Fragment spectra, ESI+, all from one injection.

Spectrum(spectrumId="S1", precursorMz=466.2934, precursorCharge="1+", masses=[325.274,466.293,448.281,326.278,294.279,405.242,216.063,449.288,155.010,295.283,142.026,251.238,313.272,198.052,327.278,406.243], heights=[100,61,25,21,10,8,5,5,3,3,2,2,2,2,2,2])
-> LPE 17:1, C22H44NO7P, [M+H]+; lysophosphatidylethanolamine by its class-specific fragments. tR 5.7 min.
Peak formulas, by exact mass: 466.293 precursor; 448.281 C22H43NO6P+ (H2O lost); 405.242 C20H38O6P+ (C2H7NO lost); 325.274 C20H37O3+ (C2H8NO4P lost); 294.279 C19H36NO+ (C3H9O6P lost); 216.063 C5H15NO6P+

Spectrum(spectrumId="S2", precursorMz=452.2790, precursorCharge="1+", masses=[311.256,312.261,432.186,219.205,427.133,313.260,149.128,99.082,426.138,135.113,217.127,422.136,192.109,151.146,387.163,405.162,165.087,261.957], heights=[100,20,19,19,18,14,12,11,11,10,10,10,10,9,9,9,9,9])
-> LPE 16:1, C21H42NO7P, [M+H]+; lysophosphatidylethanolamine by its class-specific fragments. The chain is known only by its carbons and double bonds. tR 5.4 min.
Peak formulas, by exact mass: 311.256 C19H35O3+ (C2H8NO4P lost)

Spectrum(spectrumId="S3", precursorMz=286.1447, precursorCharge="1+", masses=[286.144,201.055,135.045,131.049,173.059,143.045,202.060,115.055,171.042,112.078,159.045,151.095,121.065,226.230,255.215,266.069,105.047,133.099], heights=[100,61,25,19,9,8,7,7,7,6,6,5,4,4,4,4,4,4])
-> Composition C17H20NO3+; not identified further. Likely class: Benzodioxoles. tR 5.0 min.
Peak formulas, by exact mass: 286.144 precursor; 201.055 C12H9O3+ (C5H11N lost); 173.059 C11H9O2+ (C6H11NO lost); 159.045 C10H7O2+ (C7H13NO lost); 131.049 C9H7O+ (C8H13NO2 lost); 121.065 C8H9O+ (C9H11NO2 lost)

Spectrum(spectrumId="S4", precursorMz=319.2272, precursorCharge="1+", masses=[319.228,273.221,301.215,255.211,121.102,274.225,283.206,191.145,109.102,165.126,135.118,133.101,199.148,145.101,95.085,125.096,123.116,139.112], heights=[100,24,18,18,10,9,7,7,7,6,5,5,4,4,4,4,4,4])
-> Composition C20H31O3+; not identified further. Likely class: Prenol lipids. tR 5.3 min.
Peak formulas, by exact mass: 319.228 precursor; 301.215 C20H29O2+ (H2O lost); 283.206 C20H27O+ (2 H2O lost); 273.221 C19H29O+ (CH2O2 lost); 255.211 C19H27+ (CH2O2 + H2O lost); 199.148 C15H19+ (C5H12O3 lost); 165.126 C11H17O+ (C9H14O2 lost); 145.101 C11H13+ (C9H18O3 lost); 139.112 C9H15O+ (C11H16O2 lost); 125.096 C8H13O+ (C12H18O2 lost); 123.116 C9H15+ (C11H16O3 lost); 109.102 C8H13+; 95.085 C7H11+

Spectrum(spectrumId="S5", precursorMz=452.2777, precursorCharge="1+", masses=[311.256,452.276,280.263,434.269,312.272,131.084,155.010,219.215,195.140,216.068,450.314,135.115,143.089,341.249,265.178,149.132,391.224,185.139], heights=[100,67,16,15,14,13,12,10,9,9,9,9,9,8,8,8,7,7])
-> [M+H]+ of LPE 16:1, C21H42NO7P (rule-based lipid annotation). Double-bond position and branching are not determined. tR 5.4 min.
Peak formulas, by exact mass: 452.276 precursor; 391.224 C19H36O6P+ (C2H7NO lost); 311.256 C19H35O3+ (C2H8NO4P lost); 280.263 C18H34NO+ (C3H9O6P lost); 155.010 C3H8O5P+; 149.132 C11H17+

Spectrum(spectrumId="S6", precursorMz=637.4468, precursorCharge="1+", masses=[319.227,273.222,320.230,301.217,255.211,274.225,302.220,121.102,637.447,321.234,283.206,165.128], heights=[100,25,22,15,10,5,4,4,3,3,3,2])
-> Composition C40H61O6+; not identified further. tR 5.3 min.
Peak formulas, by exact mass: 637.447 precursor; 319.227 C20H31O3+; 301.217 C20H29O2+; 273.222 C19H29O+; 255.211 C19H27+

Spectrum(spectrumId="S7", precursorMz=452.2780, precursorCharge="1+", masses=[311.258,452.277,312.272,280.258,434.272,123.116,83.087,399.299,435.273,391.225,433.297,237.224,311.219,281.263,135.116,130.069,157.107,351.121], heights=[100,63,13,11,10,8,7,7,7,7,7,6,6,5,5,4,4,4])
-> [M+H]+ of LPE 16:1, C21H42NO7P (rule-based lipid annotation). tR 5.5 min.
Peak formulas, by exact mass: 452.277 precursor; 391.225 C19H36O6P+ (C2H7NO lost); 311.258 C19H35O3+ (C2H8NO4P lost); 135.116 C10H15+; 123.116 C9H15+

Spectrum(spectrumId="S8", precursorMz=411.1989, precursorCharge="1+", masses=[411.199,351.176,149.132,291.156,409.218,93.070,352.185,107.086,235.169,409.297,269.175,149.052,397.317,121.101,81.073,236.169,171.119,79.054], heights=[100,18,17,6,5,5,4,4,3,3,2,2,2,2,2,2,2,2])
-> C19H32NaO8+; most likely C19H32O8 as [M+Na]+. No structure assigned. Likely class: Carboxylic acids and derivatives. tR 5.2 min.
Peak formulas, by exact mass: 411.199 precursor; 351.176 C17H28NaO6+ (C2H4O2 lost); 291.156 C15H24NaO4+ (C4H8O4 lost); 269.175 C15H25O4+ (C4H7NaO4 lost); 235.169 C15H23O2+ (C4H9NaO6 lost); 149.132 C11H17+; 121.101 C9H13+; 107.086 C8H11+; 93.070 C7H9+; 79.054 C6H7+

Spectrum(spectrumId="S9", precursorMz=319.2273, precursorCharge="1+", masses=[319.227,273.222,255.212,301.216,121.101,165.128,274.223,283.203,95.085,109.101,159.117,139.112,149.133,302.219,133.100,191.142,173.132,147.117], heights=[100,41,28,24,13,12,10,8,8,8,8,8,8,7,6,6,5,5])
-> Composition C20H31O3+; not identified further. Likely class: Prenol lipids. tR 5.3 min.
Peak formulas, by exact mass: 319.227 precursor; 301.216 C20H29O2+ (H2O lost); 273.222 C19H29O+ (CH2O2 lost); 255.212 C19H27+ (CH2O2 + H2O lost); 191.142 C13H19O+ (C7H12O2 lost); 173.132 C13H17+ (C7H14O3 lost); 159.117 C12H15+ (C8H16O3 lost); 147.117 C11H15+ (C9H16O3 lost); 139.112 C9H15O+ (C11H16O2 lost); 121.101 C9H13+ (C11H18O3 lost); 109.101 C8H13+; 95.085 C7H11+

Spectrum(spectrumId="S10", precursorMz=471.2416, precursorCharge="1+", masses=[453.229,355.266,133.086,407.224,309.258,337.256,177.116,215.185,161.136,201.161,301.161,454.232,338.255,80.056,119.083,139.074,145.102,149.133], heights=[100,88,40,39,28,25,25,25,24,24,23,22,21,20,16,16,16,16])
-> Composition C24H39O7S+; not identified further. Likely class: Steroids and steroid derivatives. tR 4.0 min.
Peak formulas, by exact mass: 453.229 C24H37O6S+ (H2O lost); 407.224 C23H35O4S+ (CH2O2 + H2O lost); 355.266 C21H39O2S+ (C3O5 lost); 309.258 C23H33+ (CH6O7S lost); 161.136 C9H21S+; 149.133 C11H17+; 145.102 C11H13+

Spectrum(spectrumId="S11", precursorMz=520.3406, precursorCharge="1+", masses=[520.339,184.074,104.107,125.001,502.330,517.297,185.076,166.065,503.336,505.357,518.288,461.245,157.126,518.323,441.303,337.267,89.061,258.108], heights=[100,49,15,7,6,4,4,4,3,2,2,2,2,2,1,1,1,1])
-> [M+H]+ of LPC 18:2, C26H50NO7P (rule-based lipid annotation). The chain is known only by its carbons and double bonds. tR 5.7 min.
Peak formulas, by exact mass: 520.339 precursor; 502.330 C26H49NO6P+ (H2O lost); 184.074 C5H15NO4P+; 166.065 C12H8N+; 104.107 C5H14NO+

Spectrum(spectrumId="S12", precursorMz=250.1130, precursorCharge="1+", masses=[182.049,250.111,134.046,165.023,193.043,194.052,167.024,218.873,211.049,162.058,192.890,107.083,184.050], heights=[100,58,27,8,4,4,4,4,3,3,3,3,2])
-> C11H16N5S+; most likely C11H15N5S as [M+H]+. No structure assigned. Likely class: Imidazopyrimidines. tR 4.0 min.
Structure candidates for C11H15N5S [M+H]+, most likely first: N-(3-methylbut-2-enyl)-2-methylsulfanyl-7H-purin-6-amine, CSc1nc(NCC=C(C)C)c2[nH]cnc2n1: 34%; something else: 66%
Peak formulas, by exact mass: 250.111 precursor; 182.049 C6H8N5S+ (C5H8 lost); 165.023 C6H5N4S+ (C5H11N lost); 134.046 C5H4N5+ (C6H12S lost)

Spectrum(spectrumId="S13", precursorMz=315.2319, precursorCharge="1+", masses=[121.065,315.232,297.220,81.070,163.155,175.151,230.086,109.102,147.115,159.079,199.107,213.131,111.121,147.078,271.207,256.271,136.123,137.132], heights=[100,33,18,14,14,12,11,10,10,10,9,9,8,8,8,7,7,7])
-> Composition C21H31O2+; not identified further. tR 4.9 min.
Structure candidates for C21H30O2 [M+H]+, most likely first: 3-Methoxy-19-nor-17alpha-pregna-1,3,5(10)-trien-17beta-ol, CCC1(O)CCC2C3CCc4cc(OC)ccc4C3CCC21C: 5%; CCC1CC2C3CCc4cc(OC)ccc4C3CCC2(C)C1O: 5%; CCC12CCC3c4ccc(OC)cc4CCC3C1CCCC2O: 4%; something else: 86%
Peak formulas, by exact mass: 315.232 precursor; 297.220 C21H29O+ (H2O lost); 137.132 C10H17+ (C11H14O2 lost); 121.065 C8H9O+ (C13H22O lost); 109.102 C8H13+; 81.070 C6H9+

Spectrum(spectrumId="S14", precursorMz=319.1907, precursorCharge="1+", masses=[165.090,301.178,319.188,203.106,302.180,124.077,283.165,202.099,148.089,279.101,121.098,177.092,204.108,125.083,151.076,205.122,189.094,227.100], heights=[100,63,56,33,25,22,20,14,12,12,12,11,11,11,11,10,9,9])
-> Composition C19H27O4+; not identified further. tR 4.6 min.
Peak formulas, by exact mass: 319.188 precursor; 301.178 C19H25O3+ (H2O lost); 205.122 C13H17O2+ (C6H10O2 lost); 203.106 C13H15O2+ (C6H12O2 lost); 202.099 C13H14O2+•; 165.090 C10H13O2+ (C9H14O2 lost); 151.076 C9H11O2+ (C10H16O2 lost)

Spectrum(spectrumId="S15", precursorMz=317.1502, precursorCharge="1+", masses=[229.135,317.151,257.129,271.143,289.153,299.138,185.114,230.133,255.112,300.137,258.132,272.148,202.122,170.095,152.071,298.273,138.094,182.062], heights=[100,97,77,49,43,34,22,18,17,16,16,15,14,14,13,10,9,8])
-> C17H21N2O4+; most likely C17H20N2O4 as [M+H]+. No structure assigned. tR 4.0 min.
Structure candidates for C17H20N2O4 [M+H]+, most likely first: CN1C(=O)CN(c2cccc(C(CC(=O)O)C3CC3)c2)CC1=O: 9%; CN1CC(=O)N(c2cccc(C(CC(=O)O)C3CC3)c2)CC1=O: 8%; something else: 83%
Peak formulas, by exact mass: 317.151 precursor; 299.138 C17H19N2O3+ (H2O lost); 289.153 C16H21N2O3+ (CO lost); 271.143 C16H19N2O2+ (CH2O2 lost); 257.129 C15H17N2O2+ (C2H4O2 lost); 255.112 C15H15N2O2+ (C2H6O2 lost); 229.135 C14H17N2O+ (C3H4O3 lost); 202.122 C13H16NO+ (C4H5NO3 lost)

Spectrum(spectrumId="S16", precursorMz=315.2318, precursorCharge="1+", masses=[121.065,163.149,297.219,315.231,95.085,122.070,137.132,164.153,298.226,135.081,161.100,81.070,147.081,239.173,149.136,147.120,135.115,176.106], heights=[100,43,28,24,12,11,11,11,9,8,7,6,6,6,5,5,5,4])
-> C21H31O2+; most likely C21H30O2 as [M+H]+. No structure assigned. Likely class: Steroids and steroid derivatives. tR 4.9 min.
Structure candidates for C21H30O2 [M+H]+, most likely first: CC(O)C1CCC2C3CCC4=CC(=O)C=CC4(C)C3CCC12C (in silico): 11%; CCC1(O)CCC2C3CCC4=CC(=O)C=CC4(C)C3CCC21C: 6%; something else: 83%
Peak formulas, by exact mass: 315.231 precursor; 297.219 C21H29O+ (H2O lost); 163.149 C12H19+ (C9H12O2 lost); 147.081 C10H11O+ (C11H20O lost); 137.132 C10H17+ (C11H14O2 lost); 135.081 C9H11O+ (C12H20O lost); 121.065 C8H9O+ (C13H22O lost); 95.085 C7H11+; 81.070 C6H9+

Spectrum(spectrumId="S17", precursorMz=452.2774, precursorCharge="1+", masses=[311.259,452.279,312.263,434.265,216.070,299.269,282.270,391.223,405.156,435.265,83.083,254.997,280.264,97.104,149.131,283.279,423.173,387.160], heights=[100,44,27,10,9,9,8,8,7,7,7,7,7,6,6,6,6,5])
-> Lipid: LPE 16:1 (C21H42NO7P, [M+H]+). Double-bond position and branching are not determined. tR 5.4 min.
Peak formulas, by exact mass: 452.279 precursor; 434.265 C21H41NO6P+ (H2O lost); 391.223 C19H36O6P+ (C2H7NO lost); 311.259 C19H35O3+ (C2H8NO4P lost); 280.264 C18H34NO+ (C3H9O6P lost); 149.131 C11H17+

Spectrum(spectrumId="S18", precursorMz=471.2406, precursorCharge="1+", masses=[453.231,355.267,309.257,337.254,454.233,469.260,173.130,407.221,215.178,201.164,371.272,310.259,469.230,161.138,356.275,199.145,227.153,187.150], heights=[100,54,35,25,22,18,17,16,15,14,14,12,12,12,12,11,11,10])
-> Composition C24H39O7S+; not identified further. Likely class: Steroids and steroid derivatives. tR 4.1 min.
Peak formulas, by exact mass: 453.231 C24H37O6S+ (H2O lost); 355.267 C21H39O2S+ (C3O5 lost); 337.254 C21H37OS+ (C3H2O6 lost); 309.257 C23H33+ (CH6O7S lost); 215.178 C16H23+; 201.164 C15H21+

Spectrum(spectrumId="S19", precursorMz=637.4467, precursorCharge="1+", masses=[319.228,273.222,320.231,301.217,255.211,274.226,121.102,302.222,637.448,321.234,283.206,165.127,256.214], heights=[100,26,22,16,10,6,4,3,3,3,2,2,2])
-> Composition C40H61O6+; not identified further. tR 5.3 min.
Peak formulas, by exact mass: 637.448 precursor; 319.228 C20H31O3+; 301.217 C20H29O2+; 273.222 C19H29O+; 255.211 C19H27+

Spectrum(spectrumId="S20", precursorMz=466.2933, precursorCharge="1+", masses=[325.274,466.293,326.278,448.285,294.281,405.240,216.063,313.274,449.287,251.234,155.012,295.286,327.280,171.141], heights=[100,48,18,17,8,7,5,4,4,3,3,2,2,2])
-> Fragments are those of a lysophosphatidylethanolamine. Mass fits LPE 17:1, C22H44NO7P, as [M+H]+. tR 5.7 min.
Peak formulas, by exact mass: 466.293 precursor; 405.240 C20H38O6P+ (C2H7NO lost); 325.274 C20H37O3+ (C2H8NO4P lost); 313.274 C19H37O3+ (C3H8NO4P lost); 216.063 C5H15NO6P+

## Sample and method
Source: Homo sapiens
Acquired on: maXis
Preparation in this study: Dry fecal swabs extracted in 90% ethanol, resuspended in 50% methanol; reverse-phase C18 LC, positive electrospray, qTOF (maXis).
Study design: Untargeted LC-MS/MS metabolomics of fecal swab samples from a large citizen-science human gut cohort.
Clinical group: unhealthy (not otherwise specified)
Extract: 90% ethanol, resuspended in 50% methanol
Material: feces
Study: AmericanGut3K dataset
